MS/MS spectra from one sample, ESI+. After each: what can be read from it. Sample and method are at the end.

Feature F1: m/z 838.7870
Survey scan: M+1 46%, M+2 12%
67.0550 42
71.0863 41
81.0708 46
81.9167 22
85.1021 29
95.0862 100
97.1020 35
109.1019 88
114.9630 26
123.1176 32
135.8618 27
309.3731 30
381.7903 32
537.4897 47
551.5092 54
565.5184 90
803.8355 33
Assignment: Likely formula C52H100O6 ([M+NH4]+, ion C52H104NO6+). Likely class: Glycerolipids. Estimated probability 0.95. Retention time: 48.0 min. Energy setting: 30.
Annotated peaks: 67.0550 C5H7+; 71.0863 C5H11+; 81.0708 C6H9+; 85.1021 C6H13+; 95.0862 C7H11+; 97.1020 C7H13+; 109.1019 C8H13+; 123.1176 C9H15+; 537.4897 C34H65O4+

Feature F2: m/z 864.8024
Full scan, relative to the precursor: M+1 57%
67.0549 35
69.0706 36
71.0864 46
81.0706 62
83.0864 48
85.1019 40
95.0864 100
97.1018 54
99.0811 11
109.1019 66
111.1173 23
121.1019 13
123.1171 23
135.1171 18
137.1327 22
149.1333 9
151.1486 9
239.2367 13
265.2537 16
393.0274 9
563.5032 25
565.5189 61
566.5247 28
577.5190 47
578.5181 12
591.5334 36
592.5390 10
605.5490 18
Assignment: triacylglycerol; TG 51:1; C54H102O6; [M+NH4]+. Retention time: 48.1 min. Energy setting: 30.
Annotated peaks: 67.0549 C5H7+; 69.0706 C5H9+; 71.0864 C5H11+; 81.0706 C6H9+; 83.0864 C6H11+; 85.1019 C6H13+; 95.0864 C7H11+; 97.1018 C7H13+; 99.0811 C6H11O+; 109.1019 C8H13+; 111.1173 C8H15+; 121.1019 C9H13+; 123.1171 C9H15+; 135.1171 C10H15+; 137.1327 C10H17+; 149.1333 C11H17+; 151.1486 C11H19+; 239.2367 C16H31O+; 265.2537 C18H33O+; 577.5190 C37H69O4+

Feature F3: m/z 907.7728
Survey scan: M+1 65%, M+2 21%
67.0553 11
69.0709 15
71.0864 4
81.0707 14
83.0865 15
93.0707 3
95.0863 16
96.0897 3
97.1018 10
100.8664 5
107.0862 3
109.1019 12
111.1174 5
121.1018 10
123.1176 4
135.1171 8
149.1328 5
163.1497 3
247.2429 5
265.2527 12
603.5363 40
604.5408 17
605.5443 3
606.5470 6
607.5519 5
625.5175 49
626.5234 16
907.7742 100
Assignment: Level 3: C57H104O6 | [M+Na]+ | TG 54:3 or isomer. Sum composition; the individual chains are not resolved. Retention time: 47.9 min. Energy setting: 30.
Annotated peaks: 69.0709 C5H9+; 81.0707 C6H9+; 83.0865 C6H11+; 93.0707 C7H9+; 95.0863 C7H11+; 97.1018 C7H13+; 107.0862 C8H11+; 109.1019 C8H13+; 111.1174 C8H15+; 121.1018 C9H13+; 123.1176 C9H15+; 135.1171 C10H15+; 149.1328 C11H17+; 247.2429 C18H31+; 265.2527 C18H33O+; 603.5363 C39H71O4+; 625.5175 C39H70NaO4+; 907.7742 C57H104NaO6+ (precursor)

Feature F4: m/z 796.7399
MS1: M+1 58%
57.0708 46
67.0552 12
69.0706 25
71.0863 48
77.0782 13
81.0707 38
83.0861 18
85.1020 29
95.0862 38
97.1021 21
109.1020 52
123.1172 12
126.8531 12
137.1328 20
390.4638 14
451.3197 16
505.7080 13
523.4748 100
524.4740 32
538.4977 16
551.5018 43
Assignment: Lipid: TG 46:0 (C49H94O6, [M+NH4]+). Sum composition; the individual chains are not resolved. Retention time: 46.8 min. Energy setting: 30.
Annotated peaks: 57.0708 C4H9+; 67.0552 C5H7+; 69.0706 C5H9+; 71.0863 C5H11+; 81.0707 C6H9+; 83.0861 C6H11+; 85.1020 C6H13+; 95.0862 C7H11+; 97.1021 C7H13+; 109.1020 C8H13+; 123.1172 C9H15+; 137.1328 C10H17+; 523.4748 C33H63O4+

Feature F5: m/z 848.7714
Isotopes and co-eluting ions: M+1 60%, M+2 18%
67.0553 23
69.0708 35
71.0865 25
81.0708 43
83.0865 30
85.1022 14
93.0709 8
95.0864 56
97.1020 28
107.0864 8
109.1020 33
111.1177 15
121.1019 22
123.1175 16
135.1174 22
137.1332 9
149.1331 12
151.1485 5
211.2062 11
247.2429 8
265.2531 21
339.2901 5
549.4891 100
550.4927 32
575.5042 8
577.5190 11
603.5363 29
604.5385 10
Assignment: Lipid: TG 50:2 (C53H98O6, [M+NH4]+). Sum composition; the individual chains are not resolved. Retention time: 47.0 min. Energy setting: 30.
Annotated peaks: 67.0553 C5H7+; 69.0708 C5H9+; 71.0865 C5H11+; 81.0708 C6H9+; 83.0865 C6H11+; 85.1022 C6H13+; 93.0709 C7H9+; 95.0864 C7H11+; 97.1020 C7H13+; 107.0864 C8H11+; 109.1020 C8H13+; 111.1177 C8H15+; 121.1019 C9H13+; 123.1175 C9H15+; 135.1174 C10H15+; 137.1332 C10H17+; 149.1331 C11H17+; 151.1485 C11H19+; 211.2062 C14H27O+; 247.2429 C18H31+; 265.2531 C18H33O+; 339.2901 C21H39O3+; 549.4891 C35H65O4+; 575.5042 C37H67O4+; 603.5363 C39H71O4+

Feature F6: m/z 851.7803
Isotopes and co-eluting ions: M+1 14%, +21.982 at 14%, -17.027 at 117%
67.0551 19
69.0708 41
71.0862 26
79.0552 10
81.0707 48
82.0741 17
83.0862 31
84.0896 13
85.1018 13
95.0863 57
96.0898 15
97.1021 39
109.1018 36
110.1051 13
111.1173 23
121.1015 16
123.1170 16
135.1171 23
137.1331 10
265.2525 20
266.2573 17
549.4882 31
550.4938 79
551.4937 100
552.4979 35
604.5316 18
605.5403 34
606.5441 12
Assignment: The ion is C52H103N2O6+. This ion alone may not settle the call. Estimated probability 0.98. Retention time: 46.8 min. Energy setting: 30.
Annotated peaks: 67.0551 C5H7+; 69.0708 C5H9+; 71.0862 C5H11+; 79.0552 C6H7+; 81.0707 C6H9+; 83.0862 C6H11+; 85.1018 C6H13+; 95.0863 C7H11+; 97.1021 C7H13+; 109.1018 C8H13+; 111.1173 C8H15+; 121.1015 C9H13+; 123.1170 C9H15+; 135.1171 C10H15+; 137.1331 C10H17+; 265.2525 C18H33O+; 549.4882 C35H65O4+; 605.5403 C38H71NO4+•

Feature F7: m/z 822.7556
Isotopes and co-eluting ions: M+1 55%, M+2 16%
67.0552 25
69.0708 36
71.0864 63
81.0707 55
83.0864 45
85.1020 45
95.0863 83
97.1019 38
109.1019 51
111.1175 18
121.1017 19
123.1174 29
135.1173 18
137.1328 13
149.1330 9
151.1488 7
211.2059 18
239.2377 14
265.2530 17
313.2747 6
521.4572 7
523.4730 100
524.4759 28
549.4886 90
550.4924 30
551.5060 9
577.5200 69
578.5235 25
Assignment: Lipid: TG 48:1 (C51H96O6, [M+NH4]+). Sum composition; the individual chains are not resolved. Retention time: 46.9 min. Energy setting: 30.
Annotated peaks: 67.0552 C5H7+; 69.0708 C5H9+; 71.0864 C5H11+; 81.0707 C6H9+; 83.0864 C6H11+; 85.1020 C6H13+; 95.0863 C7H11+; 97.1019 C7H13+; 109.1019 C8H13+; 111.1175 C8H15+; 121.1017 C9H13+; 123.1174 C9H15+; 135.1173 C10H15+; 137.1328 C10H17+; 149.1330 C11H17+; 151.1488 C11H19+; 211.2059 C14H27O+; 239.2377 C16H31O+; 265.2530 C18H33O+; 313.2747 C19H37O3+; 521.4572 C33H61O4+; 523.4730 C33H63O4+; 549.4886 C35H65O4+; 551.5060 C35H67O4+; 577.5200 C37H69O4+

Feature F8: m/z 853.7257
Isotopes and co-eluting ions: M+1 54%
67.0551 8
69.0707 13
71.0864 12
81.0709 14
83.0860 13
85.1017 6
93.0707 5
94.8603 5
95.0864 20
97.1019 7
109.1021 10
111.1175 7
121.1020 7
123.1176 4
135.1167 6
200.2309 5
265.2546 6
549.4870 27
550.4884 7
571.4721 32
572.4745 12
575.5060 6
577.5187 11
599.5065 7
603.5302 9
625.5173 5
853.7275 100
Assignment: Ion formula probably C53H98NaO6+. Retention time: 47.0 min. Energy setting: 30.
Annotated peaks: 67.0551 C5H7+; 69.0707 C5H9+; 71.0864 C5H11+; 81.0709 C6H9+; 83.0860 C6H11+; 85.1017 C6H13+; 93.0707 C7H9+; 95.0864 C7H11+; 97.1019 C7H13+; 109.1021 C8H13+; 111.1175 C8H15+; 121.1020 C9H13+; 123.1176 C9H15+; 135.1167 C10H15+; 549.4870 C33H66NaO4+; 575.5060 C37H67O4+; 577.5187 C35H70NaO4+; 599.5065 C39H67O4+; 625.5173 C39H70NaO4+; 853.7275 C53H98NaO6+ (precursor)

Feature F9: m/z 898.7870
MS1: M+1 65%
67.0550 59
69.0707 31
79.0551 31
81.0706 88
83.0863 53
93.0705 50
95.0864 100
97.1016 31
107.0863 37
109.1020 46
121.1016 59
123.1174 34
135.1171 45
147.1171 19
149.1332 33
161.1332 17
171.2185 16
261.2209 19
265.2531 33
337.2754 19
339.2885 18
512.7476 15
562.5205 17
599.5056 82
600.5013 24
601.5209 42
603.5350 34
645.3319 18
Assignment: The ion is C57H104NO6+. Estimated probability 0.96. Retention time: 46.6 min. Energy setting: 30.
Annotated peaks: 67.0550 C5H7+; 69.0707 C5H9+; 79.0551 C6H7+; 81.0706 C6H9+; 83.0863 C6H11+; 93.0705 C7H9+; 95.0864 C7H11+; 97.1016 C7H13+; 107.0863 C8H11+; 109.1020 C8H13+; 121.1016 C9H13+; 123.1174 C9H15+; 135.1171 C10H15+; 147.1171 C11H15+; 149.1332 C11H17+; 161.1332 C12H17+; 265.2531 C18H33O+; 337.2754 C21H37O3+; 562.5205 C36H68NO3+; 599.5056 C39H67O4+; 600.5013 C38H66NO4+; 601.5209 C39H69O4+; 603.5350 C39H71O4+

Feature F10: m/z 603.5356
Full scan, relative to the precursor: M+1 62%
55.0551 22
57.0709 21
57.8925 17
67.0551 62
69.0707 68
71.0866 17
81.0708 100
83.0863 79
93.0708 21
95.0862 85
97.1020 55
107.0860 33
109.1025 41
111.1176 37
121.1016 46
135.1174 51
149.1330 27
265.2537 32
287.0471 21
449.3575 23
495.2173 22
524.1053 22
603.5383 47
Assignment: Likely formula C39H72O5 ([M+H-H2O]+, ion C39H71O4+). Estimated probability 0.93. Retention time: 47.9 min. Energy setting: 30.
Annotated peaks: 55.0551 C4H7+; 57.0709 C4H9+; 67.0551 C5H7+; 69.0707 C5H9+; 71.0866 C5H11+; 81.0708 C6H9+; 83.0863 C6H11+; 93.0708 C7H9+; 95.0862 C7H11+; 97.1020 C7H13+; 107.0860 C8H11+; 111.1176 C8H15+; 121.1016 C9H13+; 135.1174 C10H15+; 149.1330 C11H17+; 265.2537 C18H33O+; 603.5383 C39H71O4+ (precursor)

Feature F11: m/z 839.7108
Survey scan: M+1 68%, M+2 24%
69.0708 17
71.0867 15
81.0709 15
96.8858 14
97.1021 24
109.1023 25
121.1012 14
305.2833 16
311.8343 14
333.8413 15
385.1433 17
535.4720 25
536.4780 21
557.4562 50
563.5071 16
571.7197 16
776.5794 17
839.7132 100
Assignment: Ion formula probably C52H96NaO6+. Retention time: 46.3 min. Energy setting: 30.
Annotated peaks: 69.0708 C5H9+; 71.0867 C5H11+; 81.0709 C6H9+; 97.1021 C7H13+; 109.1023 C8H13+; 121.1012 C9H13+; 305.2833 C19H38NaO+; 535.4720 C32H64NaO4+; 557.4562 C34H62NaO4+; 839.7132 C52H96NaO6+ (precursor)

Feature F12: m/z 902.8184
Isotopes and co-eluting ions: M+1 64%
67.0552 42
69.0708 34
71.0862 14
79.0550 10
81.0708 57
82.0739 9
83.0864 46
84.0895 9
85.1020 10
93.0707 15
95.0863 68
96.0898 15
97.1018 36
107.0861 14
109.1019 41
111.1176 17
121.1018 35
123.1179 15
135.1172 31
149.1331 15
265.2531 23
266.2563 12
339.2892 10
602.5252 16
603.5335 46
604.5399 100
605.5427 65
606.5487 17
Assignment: Lipid: TG 54:3 (C57H104O6, [M+NH4]+). Only the total of carbons and double bonds is known. Retention time: 48.0 min. Energy setting: 30.
Annotated peaks: 67.0552 C5H7+; 69.0708 C5H9+; 71.0862 C5H11+; 79.0550 C6H7+; 81.0708 C6H9+; 83.0864 C6H11+; 85.1020 C6H13+; 93.0707 C7H9+; 95.0863 C7H11+; 97.1018 C7H13+; 107.0861 C8H11+; 109.1019 C8H13+; 111.1176 C8H15+; 121.1018 C9H13+; 123.1179 C9H15+; 135.1172 C10H15+; 149.1331 C11H17+; 265.2531 C18H33O+

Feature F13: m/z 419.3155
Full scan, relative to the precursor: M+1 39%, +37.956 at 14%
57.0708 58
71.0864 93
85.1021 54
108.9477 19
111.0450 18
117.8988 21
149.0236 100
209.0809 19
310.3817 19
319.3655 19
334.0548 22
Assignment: Likely formula C26H42O4 ([M+H]+, ion C26H43O4+). Estimated probability 0.95. Retention time: 47.1 min. Energy setting: 30.
Chance of each structure for C26H42O4 [M+H]+: Diisononyl phthalate, CC(C)CCCCCCOC(=O)c1ccccc1C(=O)OCCCCCCC(C)C 0.30; 2-O-pentadecyl 1-O-propyl benzene-1,2-dicarboxylate, CCCCCCCCCCCCCCCOC(=O)c1ccccc1C(=O)OCCC 0.08; Bis(3,5,5-trimethylhexyl) phthalate, CC(CCOC(=O)c1ccccc1C(=O)OCCC(C)CC(C)(C)C)CC(C)(C)C 0.05; Dinonyl phthalate, CCCCCCCCCOC(=O)c1ccccc1C(=O)OCCCCCCCCC 0.04; other 0.53
Annotated peaks: 57.0708 C4H9+; 71.0864 C5H11+; 85.1021 C6H13+; 111.0450 C6H7O2+; 149.0236 C8H5O3+; 209.0809 C11H13O4+

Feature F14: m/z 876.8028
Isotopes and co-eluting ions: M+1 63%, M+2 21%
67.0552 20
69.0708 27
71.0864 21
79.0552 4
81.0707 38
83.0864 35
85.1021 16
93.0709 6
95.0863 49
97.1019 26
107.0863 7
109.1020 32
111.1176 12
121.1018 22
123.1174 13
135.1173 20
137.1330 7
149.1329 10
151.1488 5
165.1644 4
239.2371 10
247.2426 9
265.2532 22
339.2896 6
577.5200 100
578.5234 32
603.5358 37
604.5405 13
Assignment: Lipid: TG 52:2 (C55H102O6, [M+NH4]+). Only the total of carbons and double bonds is known. Retention time: 47.8 min. Energy setting: 30.
Annotated peaks: 67.0552 C5H7+; 69.0708 C5H9+; 71.0864 C5H11+; 79.0552 C6H7+; 81.0707 C6H9+; 83.0864 C6H11+; 85.1021 C6H13+; 93.0709 C7H9+; 95.0863 C7H11+; 97.1019 C7H13+; 107.0863 C8H11+; 109.1020 C8H13+; 111.1176 C8H15+; 121.1018 C9H13+; 123.1174 C9H15+; 135.1173 C10H15+; 137.1330 C10H17+; 149.1329 C11H17+; 151.1488 C11H19+; 239.2371 C16H31O+; 247.2426 C18H31+; 265.2532 C18H33O+; 339.2896 C21H39O3+; 577.5200 C37H69O4+; 603.5358 C39H71O4+

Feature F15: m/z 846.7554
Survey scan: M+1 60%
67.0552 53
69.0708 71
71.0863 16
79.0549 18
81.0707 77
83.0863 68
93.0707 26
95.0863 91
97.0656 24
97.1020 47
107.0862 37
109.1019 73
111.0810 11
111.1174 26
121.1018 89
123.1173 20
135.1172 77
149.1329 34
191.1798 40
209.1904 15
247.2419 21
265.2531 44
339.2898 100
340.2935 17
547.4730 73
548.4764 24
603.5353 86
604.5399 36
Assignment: [M+NH4]+ of TG 50:3, C53H96O6 (rule-based lipid annotation). Sum composition; the individual chains are not resolved. Retention time: 46.4 min. Energy setting: 30.
Annotated peaks: 67.0552 C5H7+; 69.0708 C5H9+; 71.0863 C5H11+; 79.0549 C6H7+; 81.0707 C6H9+; 83.0863 C6H11+; 93.0707 C7H9+; 95.0863 C7H11+; 97.0656 C6H9O+; 97.1020 C7H13+; 107.0862 C8H11+; 109.1019 C8H13+; 111.0810 C7H11O+; 111.1174 C8H15+; 121.1018 C9H13+; 123.1173 C9H15+; 135.1172 C10H15+; 149.1329 C11H17+; 191.1798 C14H23+; 209.1904 C14H25O+; 247.2419 C18H31+; 265.2531 C18H33O+; 339.2898 C21H39O3+; 547.4730 C35H63O4+; 603.5353 C39H71O4+

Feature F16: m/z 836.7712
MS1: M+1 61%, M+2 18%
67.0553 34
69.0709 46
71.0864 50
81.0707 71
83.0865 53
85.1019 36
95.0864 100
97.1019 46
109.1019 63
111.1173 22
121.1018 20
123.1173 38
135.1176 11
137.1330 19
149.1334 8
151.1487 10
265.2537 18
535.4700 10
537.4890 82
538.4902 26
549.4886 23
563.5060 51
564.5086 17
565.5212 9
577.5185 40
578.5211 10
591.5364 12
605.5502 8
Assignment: [M+NH4]+ of TG 49:1, C52H98O6 (rule-based lipid annotation). Only the total of carbons and double bonds is known. Retention time: 47.3 min. Energy setting: 30.
Annotated peaks: 67.0553 C5H7+; 69.0709 C5H9+; 71.0864 C5H11+; 81.0707 C6H9+; 83.0865 C6H11+; 85.1019 C6H13+; 95.0864 C7H11+; 97.1019 C7H13+; 109.1019 C8H13+; 111.1173 C8H15+; 121.1018 C9H13+; 123.1173 C9H15+; 135.1176 C10H15+; 137.1330 C10H17+; 149.1334 C11H17+; 151.1487 C11H19+; 265.2537 C18H33O+; 537.4890 C34H65O4+; 549.4886 C35H65O4+; 563.5060 C36H67O4+; 565.5212 C36H69O4+; 591.5364 C38H71O4+

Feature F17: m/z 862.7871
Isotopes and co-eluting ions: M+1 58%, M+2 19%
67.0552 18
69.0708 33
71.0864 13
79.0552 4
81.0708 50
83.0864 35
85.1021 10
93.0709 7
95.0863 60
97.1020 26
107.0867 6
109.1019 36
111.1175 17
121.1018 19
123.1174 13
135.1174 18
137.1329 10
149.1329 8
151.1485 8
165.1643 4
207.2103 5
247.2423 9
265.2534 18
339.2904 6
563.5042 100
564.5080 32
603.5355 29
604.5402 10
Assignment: Lipid: TG 51:2 (C54H100O6, [M+NH4]+). Retention time: 47.2 min. Energy setting: 30.
Annotated peaks: 67.0552 C5H7+; 69.0708 C5H9+; 71.0864 C5H11+; 79.0552 C6H7+; 81.0708 C6H9+; 83.0864 C6H11+; 85.1021 C6H13+; 93.0709 C7H9+; 95.0863 C7H11+; 97.1020 C7H13+; 107.0867 C8H11+; 109.1019 C8H13+; 111.1175 C8H15+; 121.1018 C9H13+; 123.1174 C9H15+; 135.1174 C10H15+; 137.1329 C10H17+; 149.1329 C11H17+; 151.1485 C11H19+; 165.1643 C12H21+; 247.2423 C18H31+; 265.2534 C18H33O+; 339.2904 C21H39O3+; 563.5042 C36H67O4+; 603.5355 C39H71O4+

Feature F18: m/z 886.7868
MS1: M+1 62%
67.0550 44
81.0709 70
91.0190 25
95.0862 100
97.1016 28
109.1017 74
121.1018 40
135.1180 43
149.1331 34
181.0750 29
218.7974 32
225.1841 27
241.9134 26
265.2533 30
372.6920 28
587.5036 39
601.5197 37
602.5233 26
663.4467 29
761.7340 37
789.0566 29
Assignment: Likely formula C56H100O6 ([M+NH4]+, ion C56H104NO6+). Estimated probability 1.00. Retention time: 46.8 min. Energy setting: 30.
Annotated peaks: 67.0550 C5H7+; 81.0709 C6H9+; 95.0862 C7H11+; 97.1016 C7H13+; 109.1017 C8H13+; 121.1018 C9H13+; 135.1180 C10H15+; 149.1331 C11H17+; 265.2533 C18H33O+; 587.5036 C38H67O4+; 601.5197 C39H69O4+

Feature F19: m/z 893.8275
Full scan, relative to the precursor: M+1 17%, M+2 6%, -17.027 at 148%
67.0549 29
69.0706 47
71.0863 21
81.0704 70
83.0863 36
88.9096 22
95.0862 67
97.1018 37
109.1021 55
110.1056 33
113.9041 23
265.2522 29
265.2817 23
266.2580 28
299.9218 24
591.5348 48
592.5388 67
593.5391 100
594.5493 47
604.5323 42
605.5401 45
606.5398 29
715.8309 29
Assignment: The ion is C55H109N2O6+. This ion alone may not settle the call. Estimated probability 0.97. Retention time: 48.1 min. Energy setting: 30.
Annotated peaks: 67.0549 C5H7+; 69.0706 C5H9+; 71.0863 C5H11+; 81.0704 C6H9+; 83.0863 C6H11+; 95.0862 C7H11+; 97.1018 C7H13+; 109.1021 C8H13+; 591.5348 C38H71O4+; 605.5401 C38H71NO4+•

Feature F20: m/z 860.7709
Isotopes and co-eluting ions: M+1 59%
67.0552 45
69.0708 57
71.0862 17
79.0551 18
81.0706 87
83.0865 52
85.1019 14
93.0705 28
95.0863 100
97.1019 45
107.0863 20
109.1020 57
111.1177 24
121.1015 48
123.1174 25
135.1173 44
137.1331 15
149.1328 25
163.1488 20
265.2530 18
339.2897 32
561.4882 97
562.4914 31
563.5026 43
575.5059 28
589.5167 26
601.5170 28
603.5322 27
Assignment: Level 3: TG 51:3 | C54H98O6 | [M+NH4]+. Retention time: 46.6 min. Energy setting: 30.
Annotated peaks: 67.0552 C5H7+; 69.0708 C5H9+; 71.0862 C5H11+; 79.0551 C6H7+; 81.0706 C6H9+; 83.0865 C6H11+; 85.1019 C6H13+; 93.0705 C7H9+; 95.0863 C7H11+; 97.1019 C7H13+; 107.0863 C8H11+; 109.1020 C8H13+; 111.1177 C8H15+; 121.1015 C9H13+; 123.1174 C9H15+; 135.1173 C10H15+; 137.1331 C10H17+; 149.1328 C11H17+; 163.1488 C12H19+; 265.2530 C18H33O+; 339.2897 C21H39O3+; 561.4882 C36H65O4+; 575.5059 C37H67O4+

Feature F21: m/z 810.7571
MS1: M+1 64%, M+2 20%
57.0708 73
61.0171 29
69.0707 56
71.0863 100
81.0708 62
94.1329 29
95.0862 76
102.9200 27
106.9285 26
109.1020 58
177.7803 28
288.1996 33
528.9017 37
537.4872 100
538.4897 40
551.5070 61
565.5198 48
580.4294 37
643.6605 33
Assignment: Lipid: TG 47:0 (C50H96O6, [M+NH4]+). Only the total of carbons and double bonds is known. Retention time: 47.3 min. Energy setting: 30.
Annotated peaks: 57.0708 C4H9+; 69.0707 C5H9+; 71.0863 C5H11+; 81.0708 C6H9+; 95.0862 C7H11+; 109.1020 C8H13+; 565.5198 C36H69O4+

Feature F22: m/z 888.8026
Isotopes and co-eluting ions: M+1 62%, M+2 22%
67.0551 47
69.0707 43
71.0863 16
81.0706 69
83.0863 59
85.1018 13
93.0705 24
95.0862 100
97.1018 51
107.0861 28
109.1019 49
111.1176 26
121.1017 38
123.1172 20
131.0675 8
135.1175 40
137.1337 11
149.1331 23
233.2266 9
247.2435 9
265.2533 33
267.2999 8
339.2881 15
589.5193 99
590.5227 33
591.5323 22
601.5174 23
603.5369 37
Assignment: triacylglycerol; TG 53:3; C56H102O6; [M+NH4]+. Sum composition; the individual chains are not resolved. Retention time: 47.5 min. Energy setting: 30.
Annotated peaks: 67.0551 C5H7+; 69.0707 C5H9+; 71.0863 C5H11+; 81.0706 C6H9+; 83.0863 C6H11+; 85.1018 C6H13+; 93.0705 C7H9+; 95.0862 C7H11+; 97.1018 C7H13+; 107.0861 C8H11+; 109.1019 C8H13+; 111.1176 C8H15+; 121.1017 C9H13+; 123.1172 C9H15+; 135.1175 C10H15+; 137.1337 C10H17+; 149.1331 C11H17+; 233.2266 C17H29+; 247.2435 C18H31+; 265.2533 C18H33O+; 589.5193 C38H69O4+; 603.5369 C39H71O4+

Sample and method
Study organism: Reticulitermes speratus
Instrument: Q Exactive
Sample metadata: sex: female; isolate: SQMC_MT552; organism: Reticulitermes speratus; tissue: Secondary queen midgut content
